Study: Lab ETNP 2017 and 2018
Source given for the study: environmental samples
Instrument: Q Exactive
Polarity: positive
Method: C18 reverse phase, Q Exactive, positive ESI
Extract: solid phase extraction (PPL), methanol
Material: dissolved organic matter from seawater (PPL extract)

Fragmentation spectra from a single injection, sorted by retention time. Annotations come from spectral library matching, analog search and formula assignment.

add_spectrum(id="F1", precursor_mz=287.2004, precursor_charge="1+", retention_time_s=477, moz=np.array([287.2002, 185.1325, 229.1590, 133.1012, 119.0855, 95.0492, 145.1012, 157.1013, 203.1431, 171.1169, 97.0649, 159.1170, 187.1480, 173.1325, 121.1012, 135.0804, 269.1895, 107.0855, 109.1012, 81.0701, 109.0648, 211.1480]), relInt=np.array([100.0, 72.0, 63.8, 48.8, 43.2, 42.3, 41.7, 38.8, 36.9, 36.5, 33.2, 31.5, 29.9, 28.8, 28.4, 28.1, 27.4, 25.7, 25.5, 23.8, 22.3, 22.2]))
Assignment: Composition C19H27O2+; not identified further. (p = 1.00).
Assigned peaks: 287.2002 = C19H27O2+ precursor; 269.1895 = C19H25O+ loss of H2O; 229.1590 = C16H21O+ loss of C3H6O; 211.1480 = C16H19+ loss of C3H8O2; 203.1431 = C14H19O+ loss of C5H8O; 187.1480 = C14H19+ loss of C5H8O2; 185.1325 = C14H17+ loss of C5H10O2; 173.1325 = C13H17+ loss of C6H10O2; 171.1169 = C13H15+ loss of C6H12O2; 157.1013 = C12H13+ loss of C7H14O2; 135.0804 = C9H11O+ loss of C10H16O; 119.0855 = C9H11+ loss of C10H16O2; 109.1012 = C8H13+ loss of C11H14O2; 109.0648 = C7H9O+ loss of C12H18O; 107.0855 = C8H11+ loss of C11H16O2; 97.0649 = C6H9O+ loss of C13H18O; 95.0492 = C6H7O+ loss of C13H20O; 81.0701 = C6H9+

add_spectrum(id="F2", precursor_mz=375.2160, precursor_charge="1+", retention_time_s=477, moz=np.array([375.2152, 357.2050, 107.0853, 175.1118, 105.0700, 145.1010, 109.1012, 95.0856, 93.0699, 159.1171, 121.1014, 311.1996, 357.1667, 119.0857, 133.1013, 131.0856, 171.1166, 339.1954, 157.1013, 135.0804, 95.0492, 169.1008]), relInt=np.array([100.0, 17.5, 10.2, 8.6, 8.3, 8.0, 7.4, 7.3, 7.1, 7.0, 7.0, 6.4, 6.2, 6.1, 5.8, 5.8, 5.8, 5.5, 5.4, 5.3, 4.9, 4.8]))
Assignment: Composition C22H31O5+; not identified further. (p = 0.99).
Assigned peaks: 375.2152 = C22H31O5+ precursor; 357.2050 = C22H29O4+ loss of H2O; 339.1954 = C22H27O3+ loss of 2 H2O; 311.1996 = C21H27O2+ loss of CH2O2 + H2O; 175.1118 = C12H15O+; 171.1166 = C13H15+; 169.1008 = C13H13+; 157.1013 = C12H13+; 135.0804 = C9H11O+; 131.0856 = C10H11+; 119.0857 = C9H11+; 109.1012 = C8H13+; 107.0853 = C8H11+; 105.0700 = C8H9+; 95.0856 = C7H11+; 95.0492 = C6H7O+; 93.0699 = C7H9+

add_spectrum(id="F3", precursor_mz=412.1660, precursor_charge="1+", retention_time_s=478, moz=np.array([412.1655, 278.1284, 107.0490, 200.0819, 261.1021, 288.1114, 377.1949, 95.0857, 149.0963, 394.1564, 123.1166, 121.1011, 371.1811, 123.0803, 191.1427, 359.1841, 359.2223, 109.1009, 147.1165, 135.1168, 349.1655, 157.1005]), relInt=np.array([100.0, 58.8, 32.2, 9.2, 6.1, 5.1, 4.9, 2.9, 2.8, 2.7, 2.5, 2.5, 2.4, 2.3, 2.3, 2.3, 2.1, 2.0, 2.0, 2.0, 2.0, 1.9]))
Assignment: [M+H]+ of C25H21N3O3. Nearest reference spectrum Coelenteramide, O=C(Cc1ccc(O)cc1)Nc1ncc(-c2ccc(O)cc2)nc1Cc1ccccc1; the fit is partial, so an isomer is as likely.
Assigned peaks: 412.1655 = C25H22N3O3+ precursor; 394.1564 = C25H20N3O2+ loss of H2O; 278.1284 = C17H16N3O+ loss of C8H6O2; 261.1021 = C17H13N2O+ loss of C8H9NO2; 200.0819 = C11H10N3O+; 107.0490 = C7H7O+

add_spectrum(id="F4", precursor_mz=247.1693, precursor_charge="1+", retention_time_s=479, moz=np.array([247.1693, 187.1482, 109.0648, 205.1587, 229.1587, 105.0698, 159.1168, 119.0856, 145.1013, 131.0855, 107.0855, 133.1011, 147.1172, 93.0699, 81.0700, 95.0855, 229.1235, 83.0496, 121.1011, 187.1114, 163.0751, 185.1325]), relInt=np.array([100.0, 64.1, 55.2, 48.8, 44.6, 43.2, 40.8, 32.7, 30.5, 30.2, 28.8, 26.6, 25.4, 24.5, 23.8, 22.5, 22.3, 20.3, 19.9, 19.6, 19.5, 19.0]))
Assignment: Composition C16H23O2+; not identified further. (p = 1.00).
Assigned peaks: 247.1693 = C16H23O2+ precursor; 229.1587 = C16H21O+ loss of H2O; 205.1587 = C14H21O+ loss of C2H2O; 187.1482 = C14H19+ loss of C2H4O2; 187.1114 = C13H15O+ loss of C3H8O; 185.1325 = C14H17+ loss of C2H6O2; 163.0751 = C10H11O2+ loss of C6H12; 147.1172 = C11H15+ loss of C5H8O2; 131.0855 = C10H11+ loss of C6H12O2; 119.0856 = C9H11+ loss of C7H12O2; 109.0648 = C7H9O+ loss of C9H14O; 107.0855 = C8H11+ loss of C8H12O2; 105.0698 = C8H9+ loss of C8H14O2; 95.0855 = C7H11+ loss of C9H12O2; 93.0699 = C7H9+ loss of C9H14O2; 83.0496 = C5H7O+ loss of C11H16O; 81.0700 = C6H9+ loss of C10H14O2

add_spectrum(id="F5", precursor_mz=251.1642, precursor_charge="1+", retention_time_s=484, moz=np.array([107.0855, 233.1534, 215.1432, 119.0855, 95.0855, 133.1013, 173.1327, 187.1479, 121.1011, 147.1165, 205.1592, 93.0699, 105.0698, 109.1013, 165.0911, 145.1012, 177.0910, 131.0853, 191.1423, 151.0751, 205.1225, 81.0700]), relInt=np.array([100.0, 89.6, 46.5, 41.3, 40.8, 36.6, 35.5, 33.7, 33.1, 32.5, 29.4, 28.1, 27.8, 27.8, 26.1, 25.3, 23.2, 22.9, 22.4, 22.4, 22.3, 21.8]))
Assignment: No annotation.

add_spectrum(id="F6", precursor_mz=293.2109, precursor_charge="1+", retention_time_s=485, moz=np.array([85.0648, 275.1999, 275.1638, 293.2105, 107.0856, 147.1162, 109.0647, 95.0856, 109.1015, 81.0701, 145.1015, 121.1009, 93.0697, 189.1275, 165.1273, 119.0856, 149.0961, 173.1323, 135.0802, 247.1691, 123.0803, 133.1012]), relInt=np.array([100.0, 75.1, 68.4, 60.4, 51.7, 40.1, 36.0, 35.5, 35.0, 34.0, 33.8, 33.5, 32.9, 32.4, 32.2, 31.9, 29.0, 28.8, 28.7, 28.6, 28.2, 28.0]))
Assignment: Composition C18H29O3+; not identified further. (p = 0.99).
Assigned peaks: 293.2105 = C18H29O3+ precursor; 275.1999 = C18H27O2+ loss of H2O; 247.1691 = C16H23O2+ loss of C2H6O; 189.1275 = C13H17O+ loss of C5H12O2; 173.1323 = C13H17+ loss of C5H12O3; 165.1273 = C11H17O+ loss of C7H12O2; 149.0961 = C10H13O+ loss of C8H16O2; 147.1162 = C11H15+ loss of C7H14O3; 135.0802 = C9H11O+ loss of C9H18O2; 123.0803 = C8H11O+ loss of C10H18O2; 119.0856 = C9H11+ loss of C9H18O3; 109.1015 = C8H13+ loss of C10H16O3; 109.0647 = C7H9O+ loss of C11H20O2; 107.0856 = C8H11+ loss of C10H18O3; 95.0856 = C7H11+ loss of C11H18O3; 93.0697 = C7H9+; 85.0648 = C5H9O+; 81.0701 = C6H9+

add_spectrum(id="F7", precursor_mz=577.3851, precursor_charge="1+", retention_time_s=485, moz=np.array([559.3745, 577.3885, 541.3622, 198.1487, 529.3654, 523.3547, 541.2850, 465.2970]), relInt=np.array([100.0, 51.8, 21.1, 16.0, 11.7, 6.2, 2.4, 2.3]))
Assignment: Unassigned.

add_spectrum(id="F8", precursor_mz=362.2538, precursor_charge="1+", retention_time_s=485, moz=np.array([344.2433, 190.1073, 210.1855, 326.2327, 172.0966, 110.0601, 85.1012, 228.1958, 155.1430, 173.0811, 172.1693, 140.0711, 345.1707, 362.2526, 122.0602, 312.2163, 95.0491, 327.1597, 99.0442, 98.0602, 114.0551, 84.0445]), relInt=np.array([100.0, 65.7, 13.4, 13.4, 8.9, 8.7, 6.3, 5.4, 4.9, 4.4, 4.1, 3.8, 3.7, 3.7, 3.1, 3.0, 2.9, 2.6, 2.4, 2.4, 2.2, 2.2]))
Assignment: C18H36NO6+; most likely C18H35NO6 as [M+H]+. No structure assigned. (p = 0.98).
Assigned peaks: 362.2526 = C18H36NO6+ precursor; 344.2433 = C18H34NO5+ loss of H2O; 326.2327 = C18H32NO4+ loss of 2 H2O; 228.1958 = C13H26NO2+ loss of C5H10O4; 210.1855 = C13H24NO+ loss of C5H12O5; 190.1073 = C8H16NO4+ loss of C10H20O2; 173.0811 = C8H13O4+ loss of C10H23NO2; 172.1693 = C10H22NO+ loss of C8H14O5; 172.0966 = C8H14NO3+ loss of C10H22O3; 155.1430 = C10H19O+; 110.0601 = C6H8NO+; 85.1012 = C6H13+
